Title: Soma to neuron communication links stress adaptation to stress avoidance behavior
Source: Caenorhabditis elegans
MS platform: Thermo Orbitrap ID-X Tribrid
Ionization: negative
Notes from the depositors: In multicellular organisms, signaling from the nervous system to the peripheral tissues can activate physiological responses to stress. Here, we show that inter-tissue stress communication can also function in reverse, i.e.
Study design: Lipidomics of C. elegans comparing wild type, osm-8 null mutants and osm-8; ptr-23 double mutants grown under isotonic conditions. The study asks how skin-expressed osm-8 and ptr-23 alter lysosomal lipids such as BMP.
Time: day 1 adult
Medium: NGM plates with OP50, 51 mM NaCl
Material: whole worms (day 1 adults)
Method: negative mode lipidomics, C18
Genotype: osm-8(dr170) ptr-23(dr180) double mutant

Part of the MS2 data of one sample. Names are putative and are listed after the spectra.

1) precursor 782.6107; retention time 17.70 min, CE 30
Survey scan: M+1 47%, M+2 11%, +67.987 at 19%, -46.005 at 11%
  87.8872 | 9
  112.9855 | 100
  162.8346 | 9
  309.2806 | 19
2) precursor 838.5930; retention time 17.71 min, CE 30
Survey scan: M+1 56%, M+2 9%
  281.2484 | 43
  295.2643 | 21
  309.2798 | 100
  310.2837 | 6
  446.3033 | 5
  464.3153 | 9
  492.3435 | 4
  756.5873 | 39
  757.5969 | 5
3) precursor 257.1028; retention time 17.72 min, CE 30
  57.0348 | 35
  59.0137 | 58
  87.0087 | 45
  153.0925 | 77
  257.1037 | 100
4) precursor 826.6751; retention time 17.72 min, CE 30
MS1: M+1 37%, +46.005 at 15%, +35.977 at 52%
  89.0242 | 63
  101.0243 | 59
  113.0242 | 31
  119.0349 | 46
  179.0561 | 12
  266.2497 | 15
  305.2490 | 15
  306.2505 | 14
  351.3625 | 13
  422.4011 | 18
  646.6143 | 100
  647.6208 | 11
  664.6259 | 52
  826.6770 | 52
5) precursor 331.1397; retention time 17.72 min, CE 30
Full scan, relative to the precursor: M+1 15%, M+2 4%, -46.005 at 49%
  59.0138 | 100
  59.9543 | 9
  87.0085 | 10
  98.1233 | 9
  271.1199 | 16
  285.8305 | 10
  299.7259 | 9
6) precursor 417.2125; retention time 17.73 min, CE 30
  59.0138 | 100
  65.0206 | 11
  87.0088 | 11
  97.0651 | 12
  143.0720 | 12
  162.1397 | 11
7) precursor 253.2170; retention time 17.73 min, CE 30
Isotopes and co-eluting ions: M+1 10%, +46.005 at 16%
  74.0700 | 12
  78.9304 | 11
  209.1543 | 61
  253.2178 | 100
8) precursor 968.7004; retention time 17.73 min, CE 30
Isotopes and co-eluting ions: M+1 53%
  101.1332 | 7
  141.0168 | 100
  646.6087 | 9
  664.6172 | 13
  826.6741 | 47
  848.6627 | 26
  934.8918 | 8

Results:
1 (782.6107): Ion formula C43H83F3NO7-; adduct and structure open. Likely class: Sphingolipids. Another ion of the same compound would help confirm this.
Assigned peaks: 112.9855 C2F3O2-; 309.2806 C20H37O2-
2 (838.5930): Unknown.
3 (257.1028): Ion formula C12H17O6-; adduct and structure open.
Assigned peaks: 57.0348 C3H5O-; 59.0137 C2H3O2-; 87.0087 C3H3O3-; 153.0925 C9H13O2-; 257.1037 C12H17O6- precursor
4 (826.6751): Ion C48H92NO9-, likely [M-H]- of C48H93NO9; structure open.
Assigned peaks: 89.0242 C3H5O3-; 101.0243 C4H5O3-; 113.0242 C5H5O3-; 119.0349 C4H7O4-; 179.0561 C6H11O6-; 266.2497 C17H32NO-; 305.2490 C20H33O2-; 351.3625 C24H47O-; 422.4011 C27H52NO2-; 646.6143 C42H80NO3-; 664.6259 C42H82NO4-; 826.6770 C48H92NO9- precursor
5 (331.1397): Ion formula C15H23O8-; adduct and structure open.
Assigned peaks: 59.0138 C2H3O2-; 87.0085 C3H3O3-
6 (417.2125): Ion formula C20H33O9-; adduct and structure open.
Assigned peaks: 59.0138 C2H3O2-; 87.0088 C3H3O3-; 97.0651 C6H9O-; 143.0720 C7H11O3-
7 (253.2170): Ion formula C16H29O2-; adduct and structure open. May be an in-source fragment.
Assigned peaks: 209.1543 C13H21O2- (loss of C3H8); 253.2178 C16H29O2- precursor
8 (968.7004): Unknown.
